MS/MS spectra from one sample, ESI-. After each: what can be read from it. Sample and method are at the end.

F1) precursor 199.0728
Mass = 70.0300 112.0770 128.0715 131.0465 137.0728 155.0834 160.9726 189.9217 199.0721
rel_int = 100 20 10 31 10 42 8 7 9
label = [C3H4NO-] [C6H10NO-] [C6H10NO2-] [C4H7N2O3-] [C7H9N2O-] [C7H11N2O2-] - - [C8H11N2O4- (precursor)]
What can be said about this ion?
C8H11N2O4-; most likely C8H12N2O4 as [M-H]-. No structure assigned. Estimated probability 0.95. Retention time: 8.9 min. Energy setting: 37.

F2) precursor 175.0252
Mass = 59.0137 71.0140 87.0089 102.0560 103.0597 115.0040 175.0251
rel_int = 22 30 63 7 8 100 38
label = [C2H3O2-] [C3H3O2-] [C3H3O3-] - - [C4H3O4-] [C6H7O6- (precursor)]
Best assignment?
[M-H]-, C6H8O6, O=C1OC(C(O)CO)C(O)=C1O, Ascorbic acid [level 2] The spectrum does not separate it from OCC(O)c1oc(O)c(O)c1O. Retention time: 10.1 min. Energy setting: 37.

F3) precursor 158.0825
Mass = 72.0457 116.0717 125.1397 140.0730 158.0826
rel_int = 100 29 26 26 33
label = [C3H6NO-] [C5H10NO2-] - [C7H10NO2-] [C7H12NO3- (precursor)]
Annotation?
C7H12NO3-; most likely C7H13NO3 as [M-H]-. No structure assigned. Estimated probability 0.96. Retention time: 10.2 min. Energy setting: 37.

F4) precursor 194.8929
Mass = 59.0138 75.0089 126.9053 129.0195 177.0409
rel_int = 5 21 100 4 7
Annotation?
Not annotated. Retention time: 8.8 min. Energy setting: 37.

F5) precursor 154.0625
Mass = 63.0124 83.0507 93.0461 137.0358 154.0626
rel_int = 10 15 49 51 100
label = [C4HN-•] [C5H7O-] [C5H5N2-] [C6H5N2O2-] [C6H8N3O2- (precursor)]
What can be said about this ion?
Composition C6H8N3O2-; not identified further. Estimated probability 1.00. Retention time: 9.6 min. Energy setting: 37.

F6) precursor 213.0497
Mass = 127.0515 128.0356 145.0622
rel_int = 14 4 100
label = [C5H7N2O2-] [C5H6NO3-] [C5H9N2O3-]
What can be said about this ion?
Composition C6H10N2NaO5-; not identified further. Another ion of the same compound would help confirm this. Estimated probability 0.91. Retention time: 10.1 min. Energy setting: 37.

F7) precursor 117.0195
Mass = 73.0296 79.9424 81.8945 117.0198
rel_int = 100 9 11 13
label = [C3H5O2-] - - [C4H5O4- (precursor)]
What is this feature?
C4H5O4-; most likely C4H6O4 as [M-H]-. No structure assigned. Estimated probability 0.97. Retention time: 7.3 min. Energy setting: 37.
Chance of each structure for C4H6O4 [M-H]-: 0.42 Succinic acid, O=C(O)CCC(=O)O | 0.05 CC(O)C(=O)C(=O)O | 0.05 Methylmalonic acid, CC(C(=O)O)C(=O)O | 0.48 other

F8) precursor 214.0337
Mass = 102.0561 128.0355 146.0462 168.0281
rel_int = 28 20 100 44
label = [C4H8NO2-] [C5H6NO3-] [C5H8NO4-] [C5H7NNaO4-]
Annotation?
Composition C6H9NNaO6-; not identified further. Another ion of the same compound would help confirm this. Estimated probability 0.98. Retention time: 17.0 min. Energy setting: 37.

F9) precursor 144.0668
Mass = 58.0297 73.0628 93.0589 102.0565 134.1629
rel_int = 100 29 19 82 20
label = [C2H4NO-] - - [C4H8NO2-] -
What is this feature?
C6H10NO3-; most likely C6H11NO3 as [M-H]-. No structure assigned. Estimated probability 0.98. Retention time: 16.1 min. Energy setting: 37.
Chance of each structure for C6H11NO3 [M-H]-: 0.20 4-acetamidobutanoate, CC(=O)NCCCC(=O)O | 0.06 2-acetamidobutanoic acid, CCC(NC(C)=O)C(=O)O | 0.06 3-acetamidobutanoic acid, CC(=O)NC(C)CC(=O)O | 0.03 N-acetyl-2-methylalanine, CC(=O)NC(C)(C)C(=O)O | 0.65 other

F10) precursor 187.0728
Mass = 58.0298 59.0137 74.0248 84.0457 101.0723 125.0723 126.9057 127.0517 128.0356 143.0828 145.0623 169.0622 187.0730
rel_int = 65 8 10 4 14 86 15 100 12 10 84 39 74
label = [C2H4NO-] - - [C4H6NO-] [C4H9N2O-] [C6H9N2O-] - [C5H7N2O2-] [C5H6NO3-] [C6H11N2O2-] [C5H9N2O3-] [C7H9N2O3-] [C7H11N2O4- (precursor)]
Identity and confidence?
Level 2: Aceglutamide | C7H12N2O4 | [M-H]- | CC(=O)NC(CCC(N)=O)C(=O)O. Retention time: 8.2 min. Energy setting: 37.

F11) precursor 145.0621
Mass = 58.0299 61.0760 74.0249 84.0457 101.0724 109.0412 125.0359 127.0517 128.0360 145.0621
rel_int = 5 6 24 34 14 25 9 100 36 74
label = - - [C2H4NO2-] [C4H6NO-] [C4H9N2O-] [C5H5N2O-] - [C5H7N2O2-] [C5H6NO3-] [C5H9N2O3- (precursor)]
Which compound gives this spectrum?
Neutral formula C5H10N2O3 ([M-H]-); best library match Glutamine, SMILES N=C(O)CCC(N)C(=O)O. The spectrum does not separate it from Ala-gly (CC(N)C(=O)NCC(=O)O). Retention time: 8.0 min. Energy setting: 37.

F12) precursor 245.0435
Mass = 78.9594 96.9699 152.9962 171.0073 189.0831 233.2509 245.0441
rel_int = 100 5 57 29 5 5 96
label = [O3P-] [H2O4P-] [C3H6O5P-] [C3H8O6P-] - - [C6H14O8P- (precursor)]
Best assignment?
Composition C6H14O8P-; not identified further. Estimated probability 1.00. Retention time: 10.7 min. Energy setting: 37.

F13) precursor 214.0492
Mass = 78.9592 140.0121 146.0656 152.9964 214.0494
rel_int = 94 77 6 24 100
label = [O3P-] [C2H7NO4P-] - [C3H6O5P-] [C5H13NO6P- (precursor)]
Which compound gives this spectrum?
Composition C5H13NO6P-; not identified further. Estimated probability 1.00. Retention time: 10.2 min. Energy setting: 37.

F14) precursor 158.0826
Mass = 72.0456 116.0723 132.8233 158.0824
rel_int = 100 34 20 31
label = [C3H6NO-] [C5H10NO2-] - [C7H12NO3- (precursor)]
Which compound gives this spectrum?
C7H12NO3-; most likely C7H13NO3 as [M-H]-. No structure assigned. Estimated probability 0.92. Retention time: 13.2 min. Energy setting: 37.

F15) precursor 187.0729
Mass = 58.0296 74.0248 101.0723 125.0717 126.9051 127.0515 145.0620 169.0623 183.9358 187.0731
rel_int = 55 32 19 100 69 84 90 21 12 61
label = [C2H4NO-] - [C4H9N2O-] [C6H9N2O-] - [C5H7N2O2-] [C5H9N2O3-] [C7H9N2O3-] - [C7H11N2O4- (precursor)]
Which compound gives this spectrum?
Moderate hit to Aceglutamide, C(CC(NC(C)=O)C(=O)O)C(N)=O; C7H12N2O4 as [M-H]-. The formula is firmer than the structure. Retention time: 7.8 min. Energy setting: 37.

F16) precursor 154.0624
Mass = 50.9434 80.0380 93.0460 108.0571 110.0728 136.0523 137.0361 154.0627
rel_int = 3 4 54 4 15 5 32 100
label = - - [C5H5N2-] [C5H6N3-] [C5H8N3-] [C6H6N3O-] [C6H5N2O2-] [C6H8N3O2- (precursor)]
What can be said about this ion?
Putatively histidine (C6H9N3O2, [M-H]-): NC(Cc1c[nH]cn1)C(=O)O. Retention time: 10.4 min. Energy setting: 37.

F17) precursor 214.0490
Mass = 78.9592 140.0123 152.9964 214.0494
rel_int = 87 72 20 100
label = [O3P-] [C2H7NO4P-] [C3H6O5P-] [C5H13NO6P- (precursor)]
Identity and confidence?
Composition C5H13NO6P-; not identified further. Estimated probability 1.00. Retention time: 10.6 min. Energy setting: 37.

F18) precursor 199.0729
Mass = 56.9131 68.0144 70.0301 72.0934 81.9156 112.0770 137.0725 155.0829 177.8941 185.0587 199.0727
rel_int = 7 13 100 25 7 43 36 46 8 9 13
label = - [C3H2NO-] [C3H4NO-] - - [C6H10NO-] [C7H9N2O-] [C7H11N2O2-] - - [C8H11N2O4- (precursor)]
Best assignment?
C8H11N2O4-; most likely C8H12N2O4 as [M-H]-. No structure assigned. Estimated probability 0.94. Retention time: 9.3 min. Energy setting: 37.

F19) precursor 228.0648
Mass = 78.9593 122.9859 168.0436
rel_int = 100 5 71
label = [O3P-] [C2H4O4P-] [C4H11NO4P-]
Which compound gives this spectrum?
Composition C6H15NO6P-; not identified further. Estimated probability 1.00. Retention time: 16.0 min. Energy setting: 37.

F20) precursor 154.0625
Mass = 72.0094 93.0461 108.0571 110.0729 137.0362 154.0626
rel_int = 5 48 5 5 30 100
label = [C2H2NO2-] [C5H5N2-] [C5H6N3-] [C5H8N3-] [C6H5N2O2-] [C6H8N3O2- (precursor)]
Which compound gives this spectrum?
Composition C6H8N3O2-; not identified further. Estimated probability 1.00. Retention time: 10.0 min. Energy setting: 37.

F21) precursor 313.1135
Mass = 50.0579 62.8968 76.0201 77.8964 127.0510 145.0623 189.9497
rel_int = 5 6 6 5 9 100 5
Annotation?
Unknown. Retention time: 9.9 min. Energy setting: 37.

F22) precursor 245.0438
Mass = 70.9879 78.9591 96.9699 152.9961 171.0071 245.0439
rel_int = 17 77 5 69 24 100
label = - [O3P-] [H2O4P-] [C3H6O5P-] [C3H8O6P-] [C6H14O8P- (precursor)]
Identity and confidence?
Composition C6H14O8P-; not identified further. Estimated probability 1.00. Retention time: 11.1 min. Energy setting: 37.

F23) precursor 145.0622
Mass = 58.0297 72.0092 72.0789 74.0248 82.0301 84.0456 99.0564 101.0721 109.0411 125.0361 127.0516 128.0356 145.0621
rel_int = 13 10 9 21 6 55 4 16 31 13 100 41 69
label = [C2H4NO-] [C2H2NO2-] - [C2H4NO2-] - [C4H6NO-] - [C4H9N2O-] [C5H5N2O-] - [C5H7N2O2-] [C5H6NO3-] [C5H9N2O3- (precursor)]
What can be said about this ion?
Level 2: Glutamine | C5H10N2O3 | [M-H]- | N=C(O)CCC(N)C(=O)O The spectrum does not separate it from Ala-gly (CC(N)C(=O)NCC(=O)O). Retention time: 8.4 min. Energy setting: 37.

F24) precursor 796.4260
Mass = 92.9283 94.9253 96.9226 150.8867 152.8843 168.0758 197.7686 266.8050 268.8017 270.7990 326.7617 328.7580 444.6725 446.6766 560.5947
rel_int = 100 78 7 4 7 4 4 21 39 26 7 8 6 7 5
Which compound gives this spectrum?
Not annotated. Retention time: 6.8 min. Energy setting: 37.

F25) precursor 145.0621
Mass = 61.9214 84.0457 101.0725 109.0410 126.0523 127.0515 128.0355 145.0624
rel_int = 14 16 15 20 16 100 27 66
label = - [C4H6NO-] [C4H9N2O-] [C5H5N2O-] - [C5H7N2O2-] [C5H6NO3-] [C5H9N2O3- (precursor)]
What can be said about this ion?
Composition C5H9N2O3-; not identified further. Estimated probability 1.00. Retention time: 11.3 min. Energy setting: 37.

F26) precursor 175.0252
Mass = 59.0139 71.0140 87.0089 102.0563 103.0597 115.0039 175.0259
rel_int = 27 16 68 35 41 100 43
label = [C2H3O2-] [C3H3O2-] [C3H3O3-] - - [C4H3O4-] [C6H7O6- (precursor)]
What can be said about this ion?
Composition C6H7O6-; not identified further. Estimated probability 1.00. Retention time: 9.7 min. Energy setting: 37.

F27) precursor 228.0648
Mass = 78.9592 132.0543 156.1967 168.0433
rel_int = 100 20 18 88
label = [O3P-] - - [C4H11NO4P-]
What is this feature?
Composition C6H15NO6P-; not identified further. Estimated probability 0.98. Retention time: 15.6 min. Energy setting: 37.

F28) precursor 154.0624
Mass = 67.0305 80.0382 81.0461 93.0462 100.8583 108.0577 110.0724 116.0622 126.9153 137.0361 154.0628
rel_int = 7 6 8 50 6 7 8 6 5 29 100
label = [C3H3N2-] [C4H4N2-•] [C4H5N2- from *Cc1c[nH]cn1] [C5H5N2-] - [C5H6N3-] [C5H8N3-] - - [C6H5N2O2-] [C6H8N3O2- (precursor)]
Which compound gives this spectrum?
Level 2: histidine | C6H9N3O2 | [M-H]- | NC(Cc1c[nH]cn1)C(=O)O. Retention time: 10.8 min. Energy setting: 37.

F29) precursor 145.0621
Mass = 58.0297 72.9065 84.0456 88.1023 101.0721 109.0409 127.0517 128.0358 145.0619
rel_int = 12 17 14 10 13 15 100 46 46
label = [C2H4NO-] - [C4H6NO-] - [C4H9N2O-] [C5H5N2O-] [C5H7N2O2-] [C5H6NO3-] [C5H9N2O3- (precursor)]
Best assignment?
Composition C5H9N2O3-; not identified further. Estimated probability 1.00. Retention time: 11.7 min. Energy setting: 37.

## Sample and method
Sample origin: Mus musculus
Acquired on: Thermo Q Exactive Plus Orbitrap
Run details: material: primary hepatocytes; time: 60 min after glutamine; treatment: 5 mM glutamine resupply after glutamine-free medium; genotype: GLS2 knockout; chromatography: Other; HILICpak VT50 2D column (150 mm x 2.0 mm, 5 µm particle size, Shodex, Japan)
Title: GLS2KO vs WT mouse hepatocytes
